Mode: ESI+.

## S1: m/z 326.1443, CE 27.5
(60.0452 740) = C2H6NO+;
(61.0293 980) = C2H5O2+;
(68.0504 520) = C4H6N+;
(69.0343 2150) = C4H5O+;
(73.0292 340);
(80.0501 990) = C5H6N+;
(82.0657 990) = C5H8N+;
(85.0290 2561) = C4H5O2+;
(91.0396 640) = C3H7O3+;
(97.0289 1000) = C5H5O2+;
(98.9846 4050);
(110.0604 1230) = C6H8NO+;
(127.0393 460) = C6H7O3+;
(128.0709 730) = C6H10NO2+;
(145.0493 430) = C6H9O4+;
(146.0811 2460) = C6H12NO3+;
(164.0919 10000) = C6H14NO4+;
(326.1442 2000) = precursor
Assignment: C12H24NO9+; most likely C12H23NO9 as [M+H]+. No structure assigned.

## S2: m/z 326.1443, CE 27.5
(60.0452 750) = C2H6NO+;
(61.0292 1290) = C2H5O2+;
(68.0502 410) = C4H6N+;
(69.0343 1630) = C4H5O+;
(73.0292 410) = C3H5O2+;
(80.0501 1000) = C5H6N+;
(82.0658 810) = C5H8N+;
(85.0290 1860) = C4H5O2+;
(91.0395 700) = C3H7O3+;
(97.0289 900) = C5H5O2+;
(110.0604 1210) = C6H8NO+;
(127.0391 360);
(128.0707 890) = C6H10NO2+;
(146.0812 2230) = C6H12NO3+;
(164.0918 10000) = C6H14NO4+;
(302.0117 670);
(303.0093 350);
(326.1444 2120) = precursor
Assignment: C12H24NO9+; most likely C12H23NO9 as [M+H]+. No structure assigned.

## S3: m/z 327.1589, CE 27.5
(67.0549 210);
(81.0705 270);
(83.0133 270);
(91.0547 370);
(95.0495 210);
(95.0860 250);
(98.9846 6792);
(107.0495 10000) = C7H7O+;
(116.9949 210);
(147.0440 2910) = C9H7O2+;
(151.0387 680) = C8H7O3+;
(165.0547 7319) = C9H9O3+;
(174.9923 560);
(177.0544 560) = C10H9O3+;
(253.0854 210);
(271.0963 8418) = C16H15O4+ loss of C4H8;
(272.0990 270);
(327.1587 1250) = precursor
Assignment: C20H23O4+; most likely C20H22O4 as [M+H]+. No structure assigned. Likely class: Linear 1,3-diarylpropanoids.
Chance of each structure for C20H22O4 [M+H]+: CC(C)=CCc1c(O)ccc(C(=O)CCc2ccc(O)cc2)c1O: 0.25; other: 0.75

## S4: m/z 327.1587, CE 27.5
(55.0551 310);
(67.0551 360);
(68.9979 480) = C3HO2+;
(79.0549 690) = C6H7+;
(81.0705 890) = C6H9+;
(91.0548 440) = C7H7+;
(93.0703 430) = C7H9+;
(95.0859 290);
(98.9846 5298);
(107.0495 400) = C7H7O+;
(121.0651 760) = C8H9O+;
(123.0442 600) = C7H7O2+;
(135.0441 8101) = C8H7O2+;
(149.0598 3530) = C9H9O2+;
(161.0595 300);
(174.9919 590);
(191.1066 10000) = C12H15O2+;
(327.1585 400) = precursor
Assignment: C20H23O4+; most likely C20H22O4 as [M+H]+. No structure assigned.

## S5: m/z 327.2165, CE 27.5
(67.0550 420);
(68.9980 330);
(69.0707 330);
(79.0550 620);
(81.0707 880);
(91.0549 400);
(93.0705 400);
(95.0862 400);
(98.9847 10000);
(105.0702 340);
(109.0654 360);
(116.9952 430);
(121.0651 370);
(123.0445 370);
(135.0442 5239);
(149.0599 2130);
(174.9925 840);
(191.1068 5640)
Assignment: No annotation.

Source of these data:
Species named by the depositors: Morus alba
MS platform: Q Exactive
Project: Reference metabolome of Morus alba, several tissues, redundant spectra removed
